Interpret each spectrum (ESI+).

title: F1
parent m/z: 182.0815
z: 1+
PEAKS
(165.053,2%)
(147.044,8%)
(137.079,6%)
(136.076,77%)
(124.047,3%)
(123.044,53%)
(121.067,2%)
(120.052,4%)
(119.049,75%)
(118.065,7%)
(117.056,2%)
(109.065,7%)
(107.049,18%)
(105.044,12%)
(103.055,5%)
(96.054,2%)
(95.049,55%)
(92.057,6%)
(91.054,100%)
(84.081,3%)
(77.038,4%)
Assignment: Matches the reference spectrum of Tyrosine. Formula C9H11NO3, ion [M+H]+, structure C(=O)(O)C(N)Cc1ccc(O)cc1. Belongs to Organic acids and derivatives / Carboxylic acids and derivatives. RT = 0.4 min.
Annotated peaks: m/z 147.044 C9H7O2+ (loss of H2O + NH3); m/z 136.076 C8H10NO+ tyrosine immonium; m/z 123.044 C7H7O2+ (loss of C2H5NO); m/z 119.049 C8H7O+ (loss of CH5NO2); m/z 118.065 C8H8N+ (loss of CH2O2 + H2O); m/z 109.065 C7H9O+ from *Cc1ccc(O)cc1; m/z 107.049 C7H7O+ hydroxybenzyl; m/z 103.055 C8H7+ (loss of CH5NO3); m/z 95.049 C6H7O+ from *c1ccc(O)cc1; m/z 91.054 C7H7+ benzyl/tropylium; m/z 77.038 C6H5+ phenyl

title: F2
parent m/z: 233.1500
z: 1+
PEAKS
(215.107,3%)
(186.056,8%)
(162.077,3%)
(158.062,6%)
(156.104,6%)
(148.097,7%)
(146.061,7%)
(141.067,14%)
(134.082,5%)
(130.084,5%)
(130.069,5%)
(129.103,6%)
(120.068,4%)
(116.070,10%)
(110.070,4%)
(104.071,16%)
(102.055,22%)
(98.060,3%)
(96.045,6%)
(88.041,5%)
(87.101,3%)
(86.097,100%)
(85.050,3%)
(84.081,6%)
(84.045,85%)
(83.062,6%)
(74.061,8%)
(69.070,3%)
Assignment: Composition C10H21N2O4+; not identified further. Likely class: Carboxylic acids and derivatives. (p = 0.99). RT = 0.5 min.
Annotated peaks: m/z 148.097 C6H14NO3+ (loss of C4H7NO); m/z 134.082 C5H12NO3+ (loss of C5H9NO); m/z 116.070 C5H10NO2+; m/z 104.071 C4H10NO2+; m/z 102.055 C4H8NO2+; m/z 96.045 C5H6NO+; m/z 86.097 C5H12N+; m/z 84.081 C5H10N+; m/z 84.045 C4H6NO+

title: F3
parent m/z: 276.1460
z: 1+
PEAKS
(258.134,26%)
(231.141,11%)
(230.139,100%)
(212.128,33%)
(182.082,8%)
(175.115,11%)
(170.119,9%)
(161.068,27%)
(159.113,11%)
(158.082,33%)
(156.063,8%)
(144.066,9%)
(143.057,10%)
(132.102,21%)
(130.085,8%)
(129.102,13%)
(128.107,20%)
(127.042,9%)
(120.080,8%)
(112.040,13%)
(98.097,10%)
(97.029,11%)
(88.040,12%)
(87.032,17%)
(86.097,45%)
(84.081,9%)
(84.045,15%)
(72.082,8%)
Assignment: Composition C12H22NO6+; not identified further. Likely class: Carboxylic acids and derivatives. (p = 0.98). RT = 0.5 min.
Annotated peaks: m/z 258.134 C12H20NO5+ (loss of H2O); m/z 230.139 C11H20NO4+ (loss of CH2O2); m/z 212.128 C11H18NO3+ (loss of CH2O2 + H2O); m/z 182.082 C9H12NO3+ (loss of C3H10O3); m/z 170.119 C9H16NO2+; m/z 158.082 C7H12NO3+; m/z 144.066 C6H10NO3+; m/z 132.102 C6H14NO2+; m/z 128.107 C7H14NO+; m/z 112.040 C5H6NO2+; m/z 98.097 C6H12N+; m/z 97.029 C5H5O2+; m/z 88.040 C3H6NO2+; m/z 86.097 C5H12N+; m/z 84.081 C5H10N+; m/z 84.045 C4H6NO+
Structure candidates for C12H23NO7 [M+H-H2O]+, most likely first: CC(C)CC(NC(C=O)C(O)C(O)C(O)CO)C(=O)O, p=0.46; CC(C)CC(NCC(=O)C(O)C(O)C(O)CO)C(=O)O, p=0.06; not listed, p=0.48

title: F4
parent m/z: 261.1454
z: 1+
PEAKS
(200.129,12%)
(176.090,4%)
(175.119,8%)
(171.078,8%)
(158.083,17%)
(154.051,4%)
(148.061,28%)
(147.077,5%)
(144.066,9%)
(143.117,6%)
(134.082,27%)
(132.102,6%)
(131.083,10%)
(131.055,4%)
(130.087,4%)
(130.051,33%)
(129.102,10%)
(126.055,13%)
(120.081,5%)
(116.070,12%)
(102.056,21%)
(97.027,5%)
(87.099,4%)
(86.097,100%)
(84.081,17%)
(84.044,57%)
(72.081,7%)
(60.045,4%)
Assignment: Likely formula C11H20N2O5 ([M+H]+, ion C11H21N2O5+). (p = 0.92). RT = 0.5 min.
Annotated peaks: m/z 200.129 C10H18NO3+ (loss of CH3NO2); m/z 148.061 C5H10NO4+; m/z 147.077 C5H11N2O3+; m/z 144.066 C6H10NO3+; m/z 134.082 C5H12NO3+; m/z 132.102 C6H14NO2+; m/z 131.083 C5H11N2O2+; m/z 130.087 C6H12NO2+; m/z 130.051 C5H8NO3+; m/z 126.055 C6H8NO2+; m/z 116.070 C5H10NO2+; m/z 102.056 C4H8NO2+; m/z 86.097 C5H12N+; m/z 84.081 C5H10N+; m/z 84.044 C4H6NO+; m/z 72.081 C4H10N+; m/z 60.045 C2H6NO+

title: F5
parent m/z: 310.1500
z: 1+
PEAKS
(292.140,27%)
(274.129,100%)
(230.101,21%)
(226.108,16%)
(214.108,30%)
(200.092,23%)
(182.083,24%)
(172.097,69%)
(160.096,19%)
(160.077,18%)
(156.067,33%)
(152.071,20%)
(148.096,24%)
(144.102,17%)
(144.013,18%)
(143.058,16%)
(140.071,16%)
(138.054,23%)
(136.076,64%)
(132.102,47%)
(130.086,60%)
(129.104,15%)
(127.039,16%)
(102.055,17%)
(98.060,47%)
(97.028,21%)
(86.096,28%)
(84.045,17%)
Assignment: Likely formula C12H23NO8 ([M+H]+, ion C12H24NO8+). (p = 0.97). RT = 0.5 min.
Annotated peaks: m/z 292.140 C12H22NO7+ (loss of H2O); m/z 274.129 C12H20NO6+ (loss of 2 H2O); m/z 226.108 C11H16NO4+ (loss of CH8O4); m/z 214.108 C10H16NO4+ (loss of C2H8O4); m/z 200.092 C9H14NO4+; m/z 182.083 C9H12NO3+; m/z 172.097 C8H14NO3+; m/z 160.077 C10H10NO+; m/z 152.071 C8H10NO2+; m/z 148.096 C6H14NO3+; m/z 144.102 C7H14NO2+; m/z 140.071 C7H10NO2+; m/z 138.054 C7H8NO2+; m/z 136.076 C8H10NO+; m/z 132.102 C6H14NO2+; m/z 130.086 C6H12NO2+; m/z 127.039 C6H7O3+; m/z 102.055 C4H8NO2+; m/z 98.060 C5H8NO+; m/z 86.096 C5H12N+; m/z 84.045 C4H6NO+

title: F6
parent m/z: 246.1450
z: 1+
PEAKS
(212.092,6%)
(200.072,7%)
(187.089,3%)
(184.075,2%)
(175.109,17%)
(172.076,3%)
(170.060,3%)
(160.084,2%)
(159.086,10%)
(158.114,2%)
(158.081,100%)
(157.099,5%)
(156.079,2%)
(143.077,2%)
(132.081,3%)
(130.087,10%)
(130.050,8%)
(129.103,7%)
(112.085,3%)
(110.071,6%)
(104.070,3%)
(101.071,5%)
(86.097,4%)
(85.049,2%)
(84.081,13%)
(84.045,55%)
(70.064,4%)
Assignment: Likely formula C10H19N3O4 ([M+H]+, ion C10H20N3O4+). Likely class: Carboxylic acids and derivatives. (p = 0.93). RT = 0.6 min.
Annotated peaks: m/z 158.081 C7H12NO3+ (loss of C3H8N2O); m/z 130.087 C6H12NO2+; m/z 130.050 C5H8NO3+; m/z 110.071 C5H8N3+; m/z 101.071 C4H9N2O+; m/z 84.081 C5H10N+; m/z 84.045 C4H6NO+

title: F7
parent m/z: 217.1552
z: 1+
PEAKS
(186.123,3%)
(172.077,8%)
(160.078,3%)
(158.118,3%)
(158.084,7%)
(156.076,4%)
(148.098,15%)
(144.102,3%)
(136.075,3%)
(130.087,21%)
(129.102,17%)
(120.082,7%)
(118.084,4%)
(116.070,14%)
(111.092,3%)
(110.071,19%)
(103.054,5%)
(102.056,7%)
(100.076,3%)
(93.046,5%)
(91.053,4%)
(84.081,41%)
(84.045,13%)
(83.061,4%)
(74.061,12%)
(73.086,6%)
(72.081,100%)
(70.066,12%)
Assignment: Likely formula C10H20N2O3 ([M+H]+, ion C10H21N2O3+). (p = 0.93). RT = 0.6 min.
Annotated peaks: m/z 148.098 C6H14NO3+ (loss of C4H7N); m/z 130.087 C6H12NO2+ (loss of C4H9NO); m/z 103.054 C8H7+; m/z 102.056 C4H8NO2+; m/z 93.046 C5H5N2+; m/z 84.081 C5H10N+; m/z 84.045 C4H6NO+; m/z 74.061 C3H8NO+; m/z 72.081 C4H10N+; m/z 70.066 C4H8N+

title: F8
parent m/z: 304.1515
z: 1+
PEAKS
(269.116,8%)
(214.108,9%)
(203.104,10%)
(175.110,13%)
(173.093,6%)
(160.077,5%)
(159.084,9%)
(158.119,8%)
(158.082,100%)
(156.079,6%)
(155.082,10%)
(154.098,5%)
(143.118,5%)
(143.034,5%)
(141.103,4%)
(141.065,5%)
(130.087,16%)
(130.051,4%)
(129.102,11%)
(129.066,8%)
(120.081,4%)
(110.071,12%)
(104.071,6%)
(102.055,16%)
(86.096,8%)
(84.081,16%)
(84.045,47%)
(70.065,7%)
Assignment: Likely formula C12H21N3O6 ([M+H]+, ion C12H22N3O6+). (p = 0.97). RT = 0.6 min.
Annotated peaks: m/z 214.108 C10H16NO4+ (loss of C2H6N2O2); m/z 203.104 C8H15N2O4+; m/z 175.110 C10H13N3+•; m/z 173.093 C7H13N2O3+; m/z 158.119 C8H16NO2+; m/z 158.082 C7H12NO3+; m/z 155.082 C7H11N2O2+; m/z 154.098 C7H12N3O+; m/z 143.118 C7H15N2O+; m/z 143.034 C6H7O4+; m/z 141.103 C7H13N2O+; m/z 130.087 C6H12NO2+; m/z 130.051 C5H8NO3+; m/z 129.066 C5H9N2O2+; m/z 110.071 C5H8N3+; m/z 104.071 C4H10NO2+; m/z 102.055 C4H8NO2+; m/z 86.096 C5H12N+; m/z 84.081 C5H10N+; m/z 84.045 C4H6NO+; m/z 70.065 C4H8N+

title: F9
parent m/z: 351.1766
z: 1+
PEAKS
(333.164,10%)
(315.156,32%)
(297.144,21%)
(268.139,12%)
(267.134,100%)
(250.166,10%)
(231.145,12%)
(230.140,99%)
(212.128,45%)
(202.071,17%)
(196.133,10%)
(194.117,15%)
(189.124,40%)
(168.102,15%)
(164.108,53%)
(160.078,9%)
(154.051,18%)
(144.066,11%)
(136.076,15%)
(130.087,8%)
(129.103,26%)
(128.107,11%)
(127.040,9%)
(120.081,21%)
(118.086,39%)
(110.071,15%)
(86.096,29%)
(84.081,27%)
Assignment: Likely formula C14H26N2O8 ([M+H]+, ion C14H27N2O8+). Likely class: Carboxylic acids and derivatives. (p = 0.96). RT = 0.6 min.
Annotated peaks: m/z 315.156 C14H23N2O6+ (loss of 2 H2O); m/z 297.144 C14H21N2O5+ (loss of 3 H2O); m/z 267.134 C13H19N2O4+ (loss of CH8O4); m/z 250.166 C11H24NO5+; m/z 230.140 C11H20NO4+; m/z 212.128 C11H18NO3+; m/z 202.071 C8H12NO5+; m/z 196.133 C11H18NO2+; m/z 194.117 C11H16NO2+; m/z 189.124 C8H17N2O3+; m/z 168.102 C9H14NO2+; m/z 164.108 C10H14NO+; m/z 154.051 C7H8NO3+; m/z 144.066 C6H10NO3+; m/z 136.076 C8H10NO+; m/z 130.087 C6H12NO2+; m/z 128.107 C7H14NO+; m/z 127.040 C6H7O3+; m/z 118.086 C5H12NO2+; m/z 86.096 C5H12N+; m/z 84.081 C5H10N+
Structure candidates for C14H26N2O8 [M+H]+, most likely first: CC(C)CC(NCC(=O)C(O)C(O)C(O)CO)C(=O)NCC(=O)O (in silico), p=0.10; CCC(C)C(NCC(=O)C(O)C(O)C(O)CO)C(=O)NCC(=O)O (in silico), p=0.04; not listed, p=0.86

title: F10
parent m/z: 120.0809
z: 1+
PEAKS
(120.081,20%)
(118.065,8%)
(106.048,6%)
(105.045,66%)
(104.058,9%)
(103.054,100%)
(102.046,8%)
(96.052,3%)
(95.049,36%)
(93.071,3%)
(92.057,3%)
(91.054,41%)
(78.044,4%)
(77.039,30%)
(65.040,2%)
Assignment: Composition C8H10N+; not identified further. (p = 1.00). RT = 0.7 min.
Annotated peaks: m/z 103.054 C8H7+ (loss of NH3); m/z 91.054 C7H7+ (loss of CH3N); m/z 77.039 C6H5+ (loss of C2H5N)

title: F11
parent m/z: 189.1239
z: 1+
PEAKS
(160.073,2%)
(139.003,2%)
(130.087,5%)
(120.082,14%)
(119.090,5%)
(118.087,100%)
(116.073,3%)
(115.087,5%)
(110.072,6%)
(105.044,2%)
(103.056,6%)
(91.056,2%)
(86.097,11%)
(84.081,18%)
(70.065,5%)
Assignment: Likely formula C8H16N2O3 ([M+H]+, ion C8H17N2O3+). (p = 0.92). RT = 0.7 min.
Annotated peaks: m/z 130.087 C6H12NO2+ (loss of C2H5NO); m/z 118.087 C5H12NO2+ (loss of C3H5NO); m/z 115.087 C5H11N2O+ (loss of C3H6O2); m/z 86.097 C5H12N+; m/z 84.081 C5H10N+; m/z 70.065 C4H8N+
Structure candidates for C8H16N2O3 [M+H]+, most likely first: Ala-Val, CC(N)C(=O)NC(C(=O)O)C(C)C, p=0.11; N-alpha-acetyllysine, CC(=O)NC(CCCCN)C(=O)O, p=0.05; 2-(3-aminopropanoylamino)-3-methylbutanoic acid, CC(C)C(NC(=O)CCN)C(=O)O, p=0.04; not listed, p=0.80

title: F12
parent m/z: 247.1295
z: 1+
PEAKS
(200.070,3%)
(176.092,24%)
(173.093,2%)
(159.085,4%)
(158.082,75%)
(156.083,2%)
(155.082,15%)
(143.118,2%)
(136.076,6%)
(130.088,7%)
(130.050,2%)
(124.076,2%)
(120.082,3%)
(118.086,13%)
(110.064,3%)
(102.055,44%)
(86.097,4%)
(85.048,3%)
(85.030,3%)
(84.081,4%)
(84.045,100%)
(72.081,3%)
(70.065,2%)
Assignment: Likely formula C10H18N2O5 ([M+H]+, ion C10H19N2O5+). Likely class: Carboxylic acids and derivatives. (p = 0.99). RT = 0.7 min.
Annotated peaks: m/z 176.092 C7H14NO4+ (loss of C3H5NO); m/z 158.082 C7H12NO3+ (loss of C3H7NO2); m/z 155.082 C7H11N2O2+ (loss of C3H8O3); m/z 136.076 C8H10NO+; m/z 118.086 C5H12NO2+; m/z 102.055 C4H8NO2+; m/z 84.045 C4H6NO+
Structure candidates for C10H18N2O5 [M+H]+, most likely first: CCOC(=O)C(CCC(=O)O)NC(=O)C(C)N, p=0.28; not listed, p=0.72

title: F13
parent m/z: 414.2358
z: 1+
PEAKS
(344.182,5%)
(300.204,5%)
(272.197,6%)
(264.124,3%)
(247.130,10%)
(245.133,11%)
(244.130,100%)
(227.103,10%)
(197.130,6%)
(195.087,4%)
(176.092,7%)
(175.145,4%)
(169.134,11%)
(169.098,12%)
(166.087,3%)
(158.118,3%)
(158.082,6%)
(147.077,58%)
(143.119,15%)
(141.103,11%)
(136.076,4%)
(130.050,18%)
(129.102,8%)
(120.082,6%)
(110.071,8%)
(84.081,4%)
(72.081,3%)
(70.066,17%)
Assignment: Likely formula C18H31N5O6 ([M+H]+, ion C18H32N5O6+). (p = 0.93). RT = 0.7 min.
Annotated peaks: m/z 344.182 C15H26N3O6+ (loss of C3H6N2); m/z 300.204 C13H26N5O3+; m/z 272.197 C13H26N3O3+; m/z 247.130 C10H19N2O5+; m/z 244.130 C10H18N3O4+; m/z 227.103 C10H15N2O4+; m/z 176.092 C7H14NO4+; m/z 175.145 C8H19N2O2+; m/z 169.134 C9H17N2O+; m/z 169.098 C8H13N2O2+; m/z 158.082 C7H12NO3+; m/z 147.077 C5H11N2O3+; m/z 143.119 C7H15N2O+; m/z 141.103 C7H13N2O+; m/z 130.050 C5H8NO3+; m/z 110.071 C5H8N3+; m/z 84.081 C5H10N+; m/z 70.066 C4H8N+
Structure candidates for C18H31N5O6 [M+H]+, most likely first: CCC(C)C(NC(=O)CN)C(=O)N1CCCC1C(=O)NC(CCC(N)=O)C(=O)O (in silico), p=0.11; CC(C)CC(NC(=O)CN)C(=O)N1CCCC1C(=O)NC(CCC(N)=O)C(=O)O (in silico), p=0.05; not listed, p=0.84

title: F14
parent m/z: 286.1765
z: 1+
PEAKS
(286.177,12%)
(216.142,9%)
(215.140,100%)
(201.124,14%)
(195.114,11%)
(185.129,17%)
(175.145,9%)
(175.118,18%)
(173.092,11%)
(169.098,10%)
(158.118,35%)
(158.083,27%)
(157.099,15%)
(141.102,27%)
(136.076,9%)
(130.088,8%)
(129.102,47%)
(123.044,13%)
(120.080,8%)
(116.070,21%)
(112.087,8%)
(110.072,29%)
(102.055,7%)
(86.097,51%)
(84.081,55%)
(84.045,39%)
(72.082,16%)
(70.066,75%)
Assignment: Likely formula C13H23N3O4 ([M+H]+, ion C13H24N3O4+). (p = 0.94). RT = 0.8 min.
Annotated peaks: m/z 286.177 precursor; m/z 215.140 C10H19N2O3+ (loss of C3H5NO); m/z 201.124 C9H17N2O3+ (loss of C4H7NO); m/z 185.129 C9H17N2O2+; m/z 175.145 C8H19N2O2+; m/z 173.092 C7H13N2O3+; m/z 169.098 C8H13N2O2+; m/z 158.118 C8H16NO2+; m/z 141.102 C7H13N2O+; m/z 136.076 C8H10NO+; m/z 123.044 C7H7O2+; m/z 116.070 C5H10NO2+; m/z 112.087 C5H10N3+; m/z 110.072 C5H8N3+; m/z 102.055 C4H8NO2+; m/z 86.097 C5H12N+; m/z 84.081 C5H10N+; m/z 84.045 C4H6NO+; m/z 70.066 C4H8N+
Structure candidates for C13H23N3O4 [M+H]+, most likely first: Ala-Pro-Val, CC(N)C(=O)N1CCCC1C(=O)NC(C(=O)O)C(C)C, p=0.27; not listed, p=0.73

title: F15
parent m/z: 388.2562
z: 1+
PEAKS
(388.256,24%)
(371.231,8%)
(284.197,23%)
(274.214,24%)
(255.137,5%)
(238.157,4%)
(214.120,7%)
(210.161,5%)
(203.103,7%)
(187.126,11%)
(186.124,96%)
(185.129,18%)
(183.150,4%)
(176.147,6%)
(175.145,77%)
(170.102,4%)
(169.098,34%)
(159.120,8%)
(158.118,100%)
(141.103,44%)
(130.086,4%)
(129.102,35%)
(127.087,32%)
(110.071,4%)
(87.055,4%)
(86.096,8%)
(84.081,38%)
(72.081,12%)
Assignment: Likely formula C17H33N5O5 ([M+H]+, ion C17H34N5O5+). (p = 0.96). RT = 0.8 min.
Annotated peaks: m/z 388.256 precursor; m/z 371.231 C17H31N4O5+ (loss of NH3); m/z 284.197 C14H26N3O3+; m/z 274.214 C13H28N3O3+; m/z 210.161 C11H20N3O+; m/z 203.103 C8H15N2O4+; m/z 186.124 C8H16N3O2+; m/z 185.129 C9H17N2O2+; m/z 183.150 C10H19N2O+; m/z 175.145 C8H19N2O2+; m/z 169.098 C8H13N2O2+; m/z 158.118 C8H16NO2+; m/z 141.103 C7H13N2O+; m/z 130.086 C6H12NO2+; m/z 127.087 C6H11N2O+; m/z 110.071 C5H8N3+; m/z 87.055 C3H7N2O+; m/z 84.081 C5H10N+; m/z 72.081 C4H10N+
Structure candidates for C17H33N5O5 [M+H]+, most likely first: CCOC(=O)C(CCCCN)NC(=O)C(NC(=O)C(N)CC(N)=O)C(C)C (in silico), p=0.13; not listed, p=0.87

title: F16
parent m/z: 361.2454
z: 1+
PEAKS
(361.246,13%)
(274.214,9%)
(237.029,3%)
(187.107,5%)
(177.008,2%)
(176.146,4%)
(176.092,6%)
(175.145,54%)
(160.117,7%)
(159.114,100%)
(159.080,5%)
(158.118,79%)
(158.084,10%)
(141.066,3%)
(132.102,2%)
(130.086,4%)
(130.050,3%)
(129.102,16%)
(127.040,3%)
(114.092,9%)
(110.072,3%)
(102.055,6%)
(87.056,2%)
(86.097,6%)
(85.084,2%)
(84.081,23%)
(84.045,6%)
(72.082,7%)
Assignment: Likely formula C16H32N4O5 ([M+H]+, ion C16H33N4O5+). (p = 0.92). RT = 0.8 min.
Annotated peaks: m/z 361.246 precursor; m/z 274.214 C13H28N3O3+ (loss of C3H5NO2); m/z 187.107 C8H15N2O3+; m/z 176.092 C7H14NO4+; m/z 175.145 C8H19N2O2+; m/z 159.114 C7H15N2O2+; m/z 158.118 C8H16NO2+; m/z 114.092 C6H12NO+; m/z 102.055 C4H8NO2+; m/z 86.097 C5H12N+; m/z 84.081 C5H10N+; m/z 84.045 C4H6NO+; m/z 72.082 C4H10N+

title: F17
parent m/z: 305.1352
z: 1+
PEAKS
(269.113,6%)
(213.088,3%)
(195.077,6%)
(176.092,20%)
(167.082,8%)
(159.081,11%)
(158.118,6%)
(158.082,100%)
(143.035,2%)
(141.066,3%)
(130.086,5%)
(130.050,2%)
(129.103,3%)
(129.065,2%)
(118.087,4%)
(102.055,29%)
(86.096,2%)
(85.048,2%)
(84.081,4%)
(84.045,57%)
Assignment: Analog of .gamma.-Glutamyl-L-glutamic Acid (NC(CCC(=O)NC(CCC(=O)O)C(=O)O)C(=O)O); mass difference +28.0313, +C2H4. Ion C12H21N2O7+, neutral C12H20N2O7. The scaffold is a hypothesis. RT = 0.8 min.
Annotated peaks: m/z 269.113 C12H17N2O5+ (loss of 2 H2O); m/z 176.092 C7H14NO4+; m/z 159.081 C11H11O+; m/z 158.118 C8H16NO2+; m/z 158.082 C7H12NO3+; m/z 130.086 C6H12NO2+; m/z 130.050 C5H8NO3+; m/z 102.055 C4H8NO2+; m/z 84.081 C5H10N+; m/z 84.045 C4H6NO+

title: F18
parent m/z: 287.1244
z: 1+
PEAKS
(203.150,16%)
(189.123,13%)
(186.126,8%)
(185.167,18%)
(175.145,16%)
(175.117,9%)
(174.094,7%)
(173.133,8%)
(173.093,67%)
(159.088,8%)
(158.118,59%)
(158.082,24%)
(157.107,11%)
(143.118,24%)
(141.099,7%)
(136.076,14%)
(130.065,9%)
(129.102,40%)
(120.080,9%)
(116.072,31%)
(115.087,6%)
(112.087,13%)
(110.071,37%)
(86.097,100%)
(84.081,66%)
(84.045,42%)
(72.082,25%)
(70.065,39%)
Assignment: Composition C12H19N2O6+; not identified further. This ion alone may not settle the call. (p = 0.97). RT = 0.8 min.
Annotated peaks: m/z 189.123 C8H17N2O3+ (loss of C4H2O3); m/z 173.093 C7H13N2O3+; m/z 158.118 C8H16NO2+; m/z 158.082 C7H12NO3+; m/z 143.118 C7H15N2O+; m/z 136.076 C8H10NO+; m/z 130.065 C9H8N+; m/z 116.072 C5H10NO2+; m/z 115.087 C5H11N2O+; m/z 86.097 C5H12N+; m/z 84.081 C5H10N+; m/z 84.045 C4H6NO+; m/z 70.065 C4H8N+

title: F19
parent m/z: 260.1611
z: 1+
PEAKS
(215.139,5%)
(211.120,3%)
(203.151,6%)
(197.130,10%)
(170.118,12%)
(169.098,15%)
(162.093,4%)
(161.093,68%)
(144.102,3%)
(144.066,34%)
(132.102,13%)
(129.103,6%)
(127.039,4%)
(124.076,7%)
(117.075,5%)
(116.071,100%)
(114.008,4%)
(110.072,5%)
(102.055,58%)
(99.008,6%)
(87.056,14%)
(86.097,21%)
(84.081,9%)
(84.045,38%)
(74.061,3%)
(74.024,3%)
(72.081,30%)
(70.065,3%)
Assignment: Likely formula C11H21N3O4 ([M+H]+, ion C11H22N3O4+). Likely class: Carboxylic acids and derivatives. (p = 0.92). RT = 0.9 min.
Annotated peaks: m/z 215.139 C10H19N2O3+ (loss of CH3NO); m/z 197.130 C10H17N2O2+ (loss of CH5NO2); m/z 170.118 C9H16NO2+ (loss of C2H6N2O2); m/z 169.098 C8H13N2O2+ (loss of C3H9NO2); m/z 161.093 C6H13N2O3+ (loss of C5H9NO); m/z 144.066 C6H10NO3+; m/z 132.102 C6H14NO2+; m/z 124.076 C7H10NO+; m/z 116.071 C5H10NO2+; m/z 110.072 C5H8N3+; m/z 102.055 C4H8NO2+; m/z 99.008 C4H3O3+; m/z 87.056 C3H7N2O+; m/z 86.097 C5H12N+; m/z 84.081 C5H10N+; m/z 84.045 C4H6NO+; m/z 72.081 C4H10N+

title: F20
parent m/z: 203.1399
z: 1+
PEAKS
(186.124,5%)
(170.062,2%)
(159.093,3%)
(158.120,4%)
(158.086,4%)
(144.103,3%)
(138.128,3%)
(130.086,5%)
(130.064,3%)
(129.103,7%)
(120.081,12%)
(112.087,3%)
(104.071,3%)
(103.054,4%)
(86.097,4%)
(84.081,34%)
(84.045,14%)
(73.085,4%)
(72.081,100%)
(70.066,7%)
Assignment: Likely formula C9H18N2O3 ([M+H]+, ion C9H19N2O3+). Likely class: Carboxylic acids and derivatives. (p = 0.92). RT = 0.9 min.
Annotated peaks: m/z 130.086 C6H12NO2+ (loss of C3H7NO); m/z 103.054 C8H7+; m/z 84.081 C5H10N+; m/z 84.045 C4H6NO+; m/z 72.081 C4H10N+; m/z 70.066 C4H8N+

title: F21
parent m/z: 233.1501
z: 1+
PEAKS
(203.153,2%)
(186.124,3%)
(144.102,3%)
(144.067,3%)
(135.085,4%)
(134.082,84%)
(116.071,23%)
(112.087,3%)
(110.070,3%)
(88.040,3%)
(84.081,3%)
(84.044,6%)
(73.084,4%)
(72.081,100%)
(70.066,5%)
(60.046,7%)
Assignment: Likely formula C10H20N2O4 ([M+H]+, ion C10H21N2O4+). Likely class: Carboxylic acids and derivatives. (p = 0.95). RT = 1.0 min.
Annotated peaks: m/z 134.082 C5H12NO3+ (loss of C5H9NO); m/z 116.071 C5H10NO2+; m/z 84.044 C4H6NO+; m/z 72.081 C4H10N+; m/z 70.066 C4H8N+
Structure candidates for C10H20N2O4 [M+H]+, most likely first: COC(=O)C(NC(=O)C(N)C(C)C)C(C)O (in silico), p=0.20; not listed, p=0.80

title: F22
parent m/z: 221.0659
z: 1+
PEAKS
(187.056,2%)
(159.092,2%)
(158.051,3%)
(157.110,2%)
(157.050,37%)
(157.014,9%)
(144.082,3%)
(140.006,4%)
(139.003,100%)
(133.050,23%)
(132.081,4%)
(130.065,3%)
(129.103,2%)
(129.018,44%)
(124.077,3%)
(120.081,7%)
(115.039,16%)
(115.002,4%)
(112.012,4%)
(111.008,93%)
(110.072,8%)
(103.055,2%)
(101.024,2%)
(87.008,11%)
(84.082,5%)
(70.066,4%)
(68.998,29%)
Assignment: Likely formula C8H12O7 ([M+H]+, ion C8H13O7+). (p = 0.98). RT = 1.0 min.
Annotated peaks: m/z 157.050 C7H9O4+ (loss of CH2O2 + H2O); m/z 157.014 C6H5O5+ (loss of C2H8O2); m/z 133.050 C5H9O4+ (loss of C3H4O3); m/z 129.018 C5H5O4+ (loss of C3H8O3); m/z 115.039 C5H7O3+; m/z 111.008 C5H3O3+; m/z 87.008 C3H3O3+; m/z 68.998 C3HO2+
Structure candidates for C8H12O7 [M+H]+, most likely first: 2-(2-ethoxy-2-oxoethyl)-2-hydroxybutanedioic acid, CCOC(=O)CC(O)(CC(=O)O)C(=O)O, p=0.40; Citronensauredimethylester, COC(=O)CC(O)(CC(=O)OC)C(=O)O, p=0.04; 3-ethoxycarbonyl-3-hydroxypentanedioic acid, CCOC(=O)C(O)(CC(=O)O)CC(=O)O, p=0.03; not listed, p=0.53

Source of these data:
Source given for the study: food metagenome
Instrument: maXis
Preparation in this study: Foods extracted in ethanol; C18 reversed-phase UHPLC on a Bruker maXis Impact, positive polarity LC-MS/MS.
Run details: extract: ethanol; material: food; method: C18 RP-UHPLC, positive mode, maXis Impact; dose: 1x dilution
Title: FOOD Project - Plate 1
